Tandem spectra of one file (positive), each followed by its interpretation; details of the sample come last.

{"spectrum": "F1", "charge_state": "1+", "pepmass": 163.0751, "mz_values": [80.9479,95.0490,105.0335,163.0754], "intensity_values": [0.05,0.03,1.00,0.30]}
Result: Likely formula C10H10O2 ([M+H]+, ion C10H11O2+). RT 10.5 min.
Peak formulas, by exact mass: 105.0335 C7H5O+ (C3H6O lost); 163.0754 C10H11O2+ precursor
Structure candidates for C10H10O2 [M+H]+, most likely first: Allyl benzoate, C=CCOC(=O)c1ccccc1: 0.39; cyclopropyl benzoate, O=C(OC1CC1)c1ccccc1: 0.19; Benzoylacetone, CC(=O)CC(=O)c1ccccc1: 0.16; not listed: 0.26

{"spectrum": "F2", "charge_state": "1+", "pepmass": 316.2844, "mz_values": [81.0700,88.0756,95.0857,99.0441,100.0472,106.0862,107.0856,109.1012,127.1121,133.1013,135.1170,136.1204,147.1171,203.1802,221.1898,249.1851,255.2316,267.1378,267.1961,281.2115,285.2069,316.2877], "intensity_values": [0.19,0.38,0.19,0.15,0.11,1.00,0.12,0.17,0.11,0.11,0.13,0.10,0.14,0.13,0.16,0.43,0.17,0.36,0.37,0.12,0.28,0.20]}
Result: Likely formula C18H37NO3 ([M+H]+, ion C18H38NO3+). Likely class: Fatty Acyls. RT 10.4 min.
Peak formulas, by exact mass: 81.0700 C6H9+; 88.0756 C4H10NO+; 95.0857 C7H11+; 99.0441 C5H7O2+; 106.0862 C4H12NO2+; 107.0856 C8H11+; 109.1012 C8H13+; 127.1121 C8H15O+ (C10H23NO2 lost); 133.1013 C10H13+ (C8H25NO3 lost); 135.1170 C10H15+ (C8H23NO3 lost); 147.1171 C11H15+ (C7H23NO3 lost); 203.1802 C15H23+ (C3H15NO3 lost); 221.1898 C15H25O+ (C3H13NO2 lost); 255.2316 C16H31O2+ (C2H7NO lost); 316.2877 C18H38NO3+ precursor
Structure candidates for C18H37NO3 [M+H]+, most likely first: N,N-bis(2-hydroxyethyl)tetradecanamide, CCCCCCCCCCCCCC(=O)N(CCO)CCO: 0.16; not listed: 0.84

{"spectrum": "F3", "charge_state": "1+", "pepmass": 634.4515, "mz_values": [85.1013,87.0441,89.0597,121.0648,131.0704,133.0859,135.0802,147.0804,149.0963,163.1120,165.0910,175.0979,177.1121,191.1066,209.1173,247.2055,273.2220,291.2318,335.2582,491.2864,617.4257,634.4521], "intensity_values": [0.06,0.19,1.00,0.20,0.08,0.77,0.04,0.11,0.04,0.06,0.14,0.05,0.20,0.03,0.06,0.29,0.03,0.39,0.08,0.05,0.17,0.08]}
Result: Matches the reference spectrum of Nonoxynol-9. Formula C33H60O10, ion [M+NH4]+, structure CCCCCCCCCc1ccc(OCCOCCOCCOCCOCCOCCOCCOCCOCCO)cc1. (Benzenoids > Phenol ethers). RT 10.6 min.
Peak formulas, by exact mass: 85.1013 C6H13+ from *CCCCCC; 87.0441 C4H7O2+; 89.0597 C4H9O2+ from *CCOCCO; 121.0648 C8H9O+; 131.0704 C6H11O3+; 133.0859 C6H13O3+ from *CCOCCOCCO; 135.0802 C9H11O+; 147.0804 C10H11O+; 149.0963 C10H13O+; 163.1120 C11H15O+; 165.0910 C10H13O2+; 177.1121 C8H17O4+ from *CCOCCOCCOCCO; 191.1066 C12H15O2+; 209.1173 C12H17O3+; 247.2055 C17H27O+ from *CCOc1ccc(CCCCCCCCC)cc1; 273.2220 C19H29O+; 291.2318 C19H31O2+ from *CCOCCOc1ccc(CCCCCCCCC)cc1; 335.2582 C21H35O3+ from *CCOCCOCCOc1ccc(CCCCCCCCC)cc1; 491.2864 C24H43O10+ from *c1ccc(OCCOCCOCCOCCOCCOCCOCCOCCOCCO)cc1; 617.4257 C33H61O10+ (NH3 lost); 634.4521 C33H64NO10+ precursor

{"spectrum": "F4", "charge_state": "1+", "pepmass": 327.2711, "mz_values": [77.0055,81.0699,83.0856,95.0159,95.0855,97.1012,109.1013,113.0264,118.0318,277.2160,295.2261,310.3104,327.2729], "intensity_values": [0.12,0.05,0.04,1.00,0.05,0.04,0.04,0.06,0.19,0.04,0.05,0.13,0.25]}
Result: Not annotated. RT 10.5 min.

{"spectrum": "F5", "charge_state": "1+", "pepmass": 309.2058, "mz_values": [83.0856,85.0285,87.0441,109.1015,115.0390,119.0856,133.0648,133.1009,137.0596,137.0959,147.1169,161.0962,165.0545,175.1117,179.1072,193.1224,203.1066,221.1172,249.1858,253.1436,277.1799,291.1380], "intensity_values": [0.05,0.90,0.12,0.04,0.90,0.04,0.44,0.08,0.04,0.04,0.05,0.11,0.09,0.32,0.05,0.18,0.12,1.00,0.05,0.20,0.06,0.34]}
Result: The ion is C18H29O4+. RT 10.3 min.
Peak formulas, by exact mass: 83.0856 C6H11+; 85.0285 C4H5O2+; 87.0441 C4H7O2+; 109.1015 C8H13+; 115.0390 C5H7O3+ (C13H22O lost); 133.0648 C9H9O+ (C9H20O3 lost); 133.1009 C10H13+ (C8H16O4 lost); 137.0596 C8H9O2+ (C10H20O2 lost); 137.0959 C9H13O+ (C9H16O3 lost); 147.1169 C11H15+ (C7H14O4 lost); 161.0962 C11H13O+ (C7H16O3 lost); 165.0545 C9H9O3+ (C9H20O lost); 175.1117 C12H15O+ (C6H14O3 lost); 179.1072 C11H15O2+ (C7H14O2 lost); 193.1224 C12H17O2+ (C6H12O2 lost); 221.1172 C13H17O3+ (C5H12O lost); 249.1858 C16H25O2+ (C2H4O2 lost); 253.1436 C14H21O4+ (C4H8 lost); 277.1799 C17H25O3+ (CH4O lost)

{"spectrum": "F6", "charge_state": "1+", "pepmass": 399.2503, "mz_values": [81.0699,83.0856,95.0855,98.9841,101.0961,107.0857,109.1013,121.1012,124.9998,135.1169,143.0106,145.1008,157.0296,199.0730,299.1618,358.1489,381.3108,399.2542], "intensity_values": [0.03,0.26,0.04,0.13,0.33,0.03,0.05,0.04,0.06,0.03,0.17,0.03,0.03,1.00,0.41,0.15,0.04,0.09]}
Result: Tentative: Tri(butoxyethyl)phosphate (C18H39O7P, [M+H]+), CCCCOCCOP(=O)(OCCOCCCC)OCCOCCCC, or a close isomer. (Organic acids and derivatives > Organic phosphoric acids and derivatives). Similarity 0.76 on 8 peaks. RT 10.5 min.
Peak formulas, by exact mass: 83.0856 C6H11+; 98.9841 H4O4P+; 101.0961 C6H13O+; 124.9998 C2H6O4P+; 143.0106 C2H8O5P+; 199.0730 C6H16O5P+; 299.1618 C12H28O6P+ (C6H12O lost); 399.2542 C18H40O7P+ precursor

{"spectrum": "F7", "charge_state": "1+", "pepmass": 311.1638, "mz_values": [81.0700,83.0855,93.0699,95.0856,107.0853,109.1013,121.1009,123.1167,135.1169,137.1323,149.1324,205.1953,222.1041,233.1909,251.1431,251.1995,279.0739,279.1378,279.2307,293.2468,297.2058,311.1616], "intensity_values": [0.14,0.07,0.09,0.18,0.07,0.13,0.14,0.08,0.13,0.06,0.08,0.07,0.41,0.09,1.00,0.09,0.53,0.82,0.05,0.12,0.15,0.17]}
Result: The ion is C20H23O3+. RT 10.6 min.
Peak formulas, by exact mass: 81.0700 C6H9+; 83.0855 C6H11+; 93.0699 C7H9+; 95.0856 C7H11+; 107.0853 C8H11+; 109.1013 C8H13+; 121.1009 C9H13+ (C11H10O3 lost); 123.1167 C9H15+ (C11H8O3 lost); 135.1169 C10H15+ (C10H8O3 lost); 137.1323 C10H17+ (C10H6O3 lost); 149.1324 C11H17+ (C9H6O3 lost); 222.1041 C16H14O+•; 251.1431 C18H19O+ (C2H4O2 lost); 279.1378 C19H19O2+ (CH4O lost); 311.1616 C20H23O3+ precursor

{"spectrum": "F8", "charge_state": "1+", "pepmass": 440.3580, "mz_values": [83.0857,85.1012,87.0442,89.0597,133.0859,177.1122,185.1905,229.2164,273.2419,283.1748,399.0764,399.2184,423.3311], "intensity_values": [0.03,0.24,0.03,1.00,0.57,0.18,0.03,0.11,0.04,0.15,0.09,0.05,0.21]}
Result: Likely formula C22H46O7 ([M+NH4]+, ion C22H50NO7+). Likely class: Organooxygen compounds. RT 10.4 min.
Peak formulas, by exact mass: 85.1012 C6H13+; 89.0597 C4H9O2+; 133.0859 C6H13O3+; 177.1122 C8H17O4+; 229.2164 C14H29O2+; 283.1748 C12H27O7+ (C10H23N lost); 423.3311 C22H47O7+ (NH3 lost)
Structure candidates for C22H46O7 [M+NH4]+, most likely first: CCCCCCCCCCOCCOCCOCCOCCOCCOCCO: 0.44; CC(C)CCCCCCCOCCOCCOCCOCCOCCOCCO: 0.05; not listed: 0.51

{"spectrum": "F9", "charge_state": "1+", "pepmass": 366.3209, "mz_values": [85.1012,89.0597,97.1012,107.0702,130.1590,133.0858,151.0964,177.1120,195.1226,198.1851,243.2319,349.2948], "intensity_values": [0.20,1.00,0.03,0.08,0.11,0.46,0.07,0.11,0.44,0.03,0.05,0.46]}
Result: Likely formula C19H40O5 ([M+NH4]+, ion C19H44NO5+). Likely class: Organooxygen compounds. RT 10.7 min.
Peak formulas, by exact mass: 85.1012 C6H13+; 107.0702 C4H11O3+; 151.0964 C6H15O4+; 195.1226 C8H19O5+ (C11H25N lost); 349.2948 C19H41O5+ (NH3 lost)
Structure candidates for C19H40O5 [M+NH4]+, most likely first: 2-[2-[2-(2-undecoxyethoxy)ethoxy]ethoxy]ethanol, CCCCCCCCCCCOCCOCCOCCOCCO: 0.49; not listed: 0.51

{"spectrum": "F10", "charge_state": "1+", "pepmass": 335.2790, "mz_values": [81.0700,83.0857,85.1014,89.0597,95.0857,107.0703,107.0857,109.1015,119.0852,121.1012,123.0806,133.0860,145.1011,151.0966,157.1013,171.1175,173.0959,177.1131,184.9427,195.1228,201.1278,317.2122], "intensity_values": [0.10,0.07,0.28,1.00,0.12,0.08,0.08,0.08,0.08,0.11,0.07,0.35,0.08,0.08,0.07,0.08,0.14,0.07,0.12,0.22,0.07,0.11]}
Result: Likely formula C18H38O5 ([M+H]+, ion C18H39O5+). Likely class: Organooxygen compounds. RT 10.4 min.
Peak formulas, by exact mass: 81.0700 C6H9+; 83.0857 C6H11+; 85.1014 C6H13+; 95.0857 C7H11+; 107.0703 C4H11O3+; 107.0857 C8H11+; 109.1015 C8H13+; 119.0852 C9H11+; 121.1012 C9H13+; 123.0806 C8H11O+; 145.1011 C11H13+ (C7H26O5 lost); 151.0966 C6H15O4+ (C12H24O lost); 195.1228 C8H19O5+ (C10H20 lost)
Structure candidates for C18H38O5 [M+H]+, most likely first: 2-[2-[2-(2-decoxyethoxy)ethoxy]ethoxy]ethanol, CCCCCCCCCCOCCOCCOCCOCCO: 0.30; 2-[2-[2-[2-(3-methylnonoxy)ethoxy]ethoxy]ethoxy]ethanol, CCCCCCC(C)CCOCCOCCOCCOCCO: 0.07; 2-[2-[2-[2-(8-methylnonoxy)ethoxy]ethoxy]ethoxy]ethanol, CC(C)CCCCCCCOCCOCCOCCOCCO: 0.06; 2-[2-[2-[2-(7-methylnonoxy)ethoxy]ethoxy]ethoxy]ethanol, CCC(C)CCCCCCOCCOCCOCCOCCO: 0.03; not listed: 0.54

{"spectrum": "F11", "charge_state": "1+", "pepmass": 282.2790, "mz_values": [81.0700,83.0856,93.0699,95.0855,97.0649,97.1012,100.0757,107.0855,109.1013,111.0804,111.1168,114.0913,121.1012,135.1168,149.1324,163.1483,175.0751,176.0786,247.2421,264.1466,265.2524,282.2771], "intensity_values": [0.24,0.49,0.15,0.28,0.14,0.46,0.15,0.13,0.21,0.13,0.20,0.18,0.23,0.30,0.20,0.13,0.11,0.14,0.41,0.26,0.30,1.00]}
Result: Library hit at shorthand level: FA 18:1 amide | C18H35NO | [M+H]+. The chain is known only by its carbons and double bonds. (fatty acid amide). RT 10.3 min.
Peak formulas, by exact mass: 81.0700 C6H9+; 83.0856 C6H11+ (C12H25NO lost); 93.0699 C7H9+ (C11H27NO lost); 95.0855 C7H11+ (C11H25NO lost); 97.0649 C6H9O+ (C12H27N lost); 97.1012 C7H13+ (C11H23NO lost); 100.0757 C5H10NO+ (C13H26 lost); 107.0855 C8H11+ (C10H25NO lost); 109.1013 C8H13+ (C10H23NO lost); 111.0804 C7H11O+ (C11H25N lost); 111.1168 C8H15+ (C10H21NO lost); 114.0913 C6H12NO+ (C12H24 lost); 121.1012 C9H13+ (C9H23NO lost); 135.1168 C10H15+ (C8H21NO lost); 149.1324 C11H17+ (C7H19NO lost); 247.2421 C18H31+ (H2O + NH3 lost); 265.2524 C18H33O+ (NH3 lost); 282.2771 C18H36NO+ precursor

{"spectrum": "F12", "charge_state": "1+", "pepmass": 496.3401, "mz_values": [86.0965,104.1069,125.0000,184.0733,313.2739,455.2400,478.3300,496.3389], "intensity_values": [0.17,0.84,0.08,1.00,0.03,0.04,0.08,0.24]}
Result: Level 3: LPC 16:0 | C24H50NO7P | [M+H]+. RT 10.3 min.
Peak formulas, by exact mass: 86.0965 C5H12N+; 104.1069 C5H14NO+; 125.0000 C2H6O4P+; 184.0733 C5H15NO4P+; 478.3300 C24H49NO6P+ (H2O lost); 496.3389 C24H51NO7P+ precursor

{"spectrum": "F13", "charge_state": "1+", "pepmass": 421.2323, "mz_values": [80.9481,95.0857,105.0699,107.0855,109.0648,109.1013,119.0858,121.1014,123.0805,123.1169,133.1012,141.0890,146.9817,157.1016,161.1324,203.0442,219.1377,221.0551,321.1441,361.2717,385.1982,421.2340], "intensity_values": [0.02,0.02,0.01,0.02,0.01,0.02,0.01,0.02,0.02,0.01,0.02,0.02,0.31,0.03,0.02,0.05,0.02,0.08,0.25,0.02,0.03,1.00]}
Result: Likely formula C18H39O7P ([M+Na]+, ion C18H39NaO7P+). Likely class: Organic phosphoric acids and derivatives. RT 10.5 min.
Peak formulas, by exact mass: 95.0857 C7H11+; 105.0699 C8H9+; 107.0855 C8H11+; 109.0648 C7H9O+; 109.1013 C8H13+; 119.0858 C9H11+; 121.1014 C9H13+; 123.0805 C8H11O+; 123.1169 C9H15+; 133.1012 C10H13+; 141.0890 C6H14NaO2+; 146.9817 C2H5NaO4P+; 157.1016 C12H13+; 161.1324 C12H17+; 203.0442 C6H13NaO4P+; 219.1377 C14H19O2+; 221.0551 C6H15NaO5P+; 321.1441 C12H27NaO6P+ (C6H12O lost); 421.2340 C18H39NaO7P+ precursor
Structure candidates for C18H39O7P [M+Na]+, most likely first: Tri(butoxyethyl)phosphate, CCCCOCCOP(=O)(OCCOCCCC)OCCOCCCC: 0.16; not listed: 0.84

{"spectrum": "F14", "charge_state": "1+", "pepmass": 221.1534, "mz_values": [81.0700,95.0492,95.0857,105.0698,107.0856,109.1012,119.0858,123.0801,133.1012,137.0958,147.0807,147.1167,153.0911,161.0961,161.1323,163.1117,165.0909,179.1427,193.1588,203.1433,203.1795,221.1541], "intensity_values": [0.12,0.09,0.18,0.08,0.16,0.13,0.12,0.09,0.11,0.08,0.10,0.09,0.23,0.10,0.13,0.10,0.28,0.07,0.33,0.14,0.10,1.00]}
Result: Likely formula C14H20O2 ([M+H]+, ion C14H21O2+). RT 10.5 min.
Peak formulas, by exact mass: 81.0700 C6H9+ (C8H12O2 lost); 95.0492 C6H7O+ (C8H14O lost); 95.0857 C7H11+ (C7H10O2 lost); 105.0698 C8H9+ (C6H12O2 lost); 107.0856 C8H11+ (C6H10O2 lost); 109.1012 C8H13+ (C6H8O2 lost); 119.0858 C9H11+ (C5H10O2 lost); 123.0801 C8H11O+ (C6H10O lost); 133.1012 C10H13+ (C4H8O2 lost); 137.0958 C9H13O+ (C5H8O lost); 147.0807 C10H11O+ (C4H10O lost); 147.1167 C11H15+ (C3H6O2 lost); 153.0911 C9H13O2+ (C5H8 lost); 161.0961 C11H13O+ (C3H8O lost); 161.1323 C12H17+ (C2H4O2 lost); 163.1117 C11H15O+ (C3H6O lost); 165.0909 C10H13O2+ (C4H8 lost); 179.1427 C12H19O+ (C2H2O lost); 193.1588 C13H21O+ (CO lost); 203.1433 C14H19O+ (H2O lost); 221.1541 C14H21O2+ precursor

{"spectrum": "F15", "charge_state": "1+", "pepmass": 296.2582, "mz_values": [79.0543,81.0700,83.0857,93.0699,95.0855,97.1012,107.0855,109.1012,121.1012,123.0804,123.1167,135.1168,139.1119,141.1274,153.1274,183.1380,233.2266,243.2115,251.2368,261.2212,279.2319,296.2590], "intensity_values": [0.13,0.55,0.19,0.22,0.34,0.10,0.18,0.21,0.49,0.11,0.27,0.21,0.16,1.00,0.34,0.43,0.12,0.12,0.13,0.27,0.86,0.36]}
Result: The ion is C18H34NO2+. RT 10.3 min.
Peak formulas, by exact mass: 79.0543 C6H7+; 81.0700 C6H9+; 83.0857 C6H11+; 93.0699 C7H9+; 95.0855 C7H11+; 97.1012 C7H13+ (C11H21NO2 lost); 107.0855 C8H11+ (C10H23NO2 lost); 109.1012 C8H13+ (C10H21NO2 lost); 121.1012 C9H13+ (C9H21NO2 lost); 123.0804 C8H11O+ (C10H23NO lost); 123.1167 C9H15+ (C9H19NO2 lost); 135.1168 C10H15+ (C8H19NO2 lost); 139.1119 C9H15O+ (C9H19NO lost); 141.1274 C9H17O+ (C9H17NO lost); 153.1274 C10H17O+ (C8H17NO lost); 183.1380 C11H19O2+ (C7H15N lost); 233.2266 C17H29+ (CH5NO2 lost); 243.2115 C18H27+ (2 H2O + NH3 lost); 251.2368 C17H31O+ (CH3NO lost); 261.2212 C18H29O+ (H2O + NH3 lost); 279.2319 C18H31O2+ (NH3 lost); 296.2590 C18H34NO2+ precursor

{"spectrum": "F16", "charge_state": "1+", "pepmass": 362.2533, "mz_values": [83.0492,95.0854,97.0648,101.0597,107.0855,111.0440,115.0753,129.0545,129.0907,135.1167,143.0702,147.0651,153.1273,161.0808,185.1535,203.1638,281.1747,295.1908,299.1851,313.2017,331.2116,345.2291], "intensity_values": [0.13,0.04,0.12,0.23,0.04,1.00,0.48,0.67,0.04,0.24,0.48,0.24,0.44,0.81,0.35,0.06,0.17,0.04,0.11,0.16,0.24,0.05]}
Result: Likely formula C18H32O6 ([M+NH4]+, ion C18H36NO6+). Likely class: Fatty Acyls. RT 10.5 min.
Peak formulas, by exact mass: 83.0492 C5H7O+; 97.0648 C6H9O+; 101.0597 C5H9O2+; 107.0855 C8H11+; 111.0440 C6H7O2+; 115.0753 C6H11O2+; 129.0545 C6H9O3+; 129.0907 C7H13O2+; 135.1167 C10H15+; 143.0702 C7H11O3+; 147.0651 C6H11O4+; 153.1273 C10H17O+; 161.0808 C7H13O4+; 185.1535 C11H21O2+ (C7H15NO4 lost); 203.1638 C11H23O3+ (C7H13NO3 lost); 281.1747 C16H25O4+ (C2H11NO2 lost); 299.1851 C16H27O5+ (C2H9NO lost); 313.2017 C17H29O5+ (CH7NO lost); 331.2116 C17H31O6+ (CH5N lost)

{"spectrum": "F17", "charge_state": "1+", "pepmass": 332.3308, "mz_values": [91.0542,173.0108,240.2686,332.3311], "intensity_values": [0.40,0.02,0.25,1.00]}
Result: The ion is C23H42N+. Likely class: Benzene and substituted derivatives. RT 10.6 min.
Peak formulas, by exact mass: 91.0542 C7H7+; 240.2686 C16H34N+ (C7H8 lost); 332.3311 C23H42N+ precursor

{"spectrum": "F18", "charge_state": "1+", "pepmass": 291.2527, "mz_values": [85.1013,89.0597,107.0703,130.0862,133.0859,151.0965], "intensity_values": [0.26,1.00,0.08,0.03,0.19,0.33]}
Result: Likely formula C16H34O4 ([M+H]+, ion C16H35O4+). Likely class: Organooxygen compounds. RT 10.4 min.
Peak formulas, by exact mass: 85.1013 C6H13+; 107.0703 C4H11O3+ (C12H24O lost); 151.0965 C6H15O4+ (C10H20 lost)
Structure candidates for C16H34O4 [M+H]+, most likely first: 2-[2-(2-decoxyethoxy)ethoxy]ethanol, CCCCCCCCCCOCCOCCOCCO: 0.30; 2-[2-[2-(8-methylnonoxy)ethoxy]ethoxy]ethanol, CC(C)CCCCCCCOCCOCCOCCO: 0.16; 2-[2-[2-(7-methylnonoxy)ethoxy]ethoxy]ethanol, CCC(C)CCCCCCOCCOCCOCCO: 0.06; 2-[2-[2-(3-methylnonoxy)ethoxy]ethoxy]ethanol, CCCCCCC(C)CCOCCOCCOCCO: 0.06; not listed: 0.42

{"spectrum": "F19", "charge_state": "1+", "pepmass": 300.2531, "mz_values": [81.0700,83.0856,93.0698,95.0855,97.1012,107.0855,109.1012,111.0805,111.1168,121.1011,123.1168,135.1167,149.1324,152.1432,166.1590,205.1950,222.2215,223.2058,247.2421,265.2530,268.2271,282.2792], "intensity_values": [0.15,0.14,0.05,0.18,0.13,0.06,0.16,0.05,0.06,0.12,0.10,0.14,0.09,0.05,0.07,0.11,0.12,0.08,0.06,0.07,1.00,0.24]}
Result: Likely formula C17H33NO3 ([M+H]+, ion C17H34NO3+). RT 10.3 min.
Peak formulas, by exact mass: 81.0700 C6H9+; 83.0856 C6H11+; 93.0698 C7H9+; 95.0855 C7H11+; 97.1012 C7H13+; 107.0855 C8H11+ (C9H23NO3 lost); 109.1012 C8H13+ (C9H21NO3 lost); 111.0805 C7H11O+ (C10H23NO2 lost); 111.1168 C8H15+ (C9H19NO3 lost); 121.1011 C9H13+ (C8H21NO3 lost); 123.1168 C9H15+ (C8H19NO3 lost); 135.1167 C10H15+ (C7H19NO3 lost); 149.1324 C11H17+ (C6H17NO3 lost); 152.1432 C10H18N+ (C7H16O3 lost); 166.1590 C11H20N+ (C6H14O3 lost); 205.1950 C15H25+ (C2H9NO3 lost); 222.2215 C15H28N+ (C2H6O3 lost); 223.2058 C15H27O+ (C2H7NO2 lost); 268.2271 C16H30NO2+ (CH4O lost)

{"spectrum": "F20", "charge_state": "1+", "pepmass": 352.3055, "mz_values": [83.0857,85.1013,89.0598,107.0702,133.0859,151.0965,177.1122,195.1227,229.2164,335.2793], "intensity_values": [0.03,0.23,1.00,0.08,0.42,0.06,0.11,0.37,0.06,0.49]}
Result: Likely formula C18H38O5 ([M+NH4]+, ion C18H42NO5+). Likely class: Organooxygen compounds. RT 10.4 min.
Peak formulas, by exact mass: 85.1013 C6H13+; 107.0702 C4H11O3+; 151.0965 C6H15O4+; 195.1227 C8H19O5+ (C10H23N lost); 335.2793 C18H39O5+ (NH3 lost)
Structure candidates for C18H38O5 [M+NH4]+, most likely first: 2-[2-[2-(2-decoxyethoxy)ethoxy]ethoxy]ethanol, CCCCCCCCCCOCCOCCOCCOCCO: 0.37; 2-[2-[2-[2-(8-methylnonoxy)ethoxy]ethoxy]ethoxy]ethanol, CC(C)CCCCCCCOCCOCCOCCOCCO: 0.05; not listed: 0.58

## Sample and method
Source given for the study: environmental samples
Acquired on: Q Exactive
Sample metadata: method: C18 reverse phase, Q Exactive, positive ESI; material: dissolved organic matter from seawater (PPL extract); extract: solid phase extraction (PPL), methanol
Study: Lab ETNP 2017 and 2018
Keywords: DOM, marine metabolomes
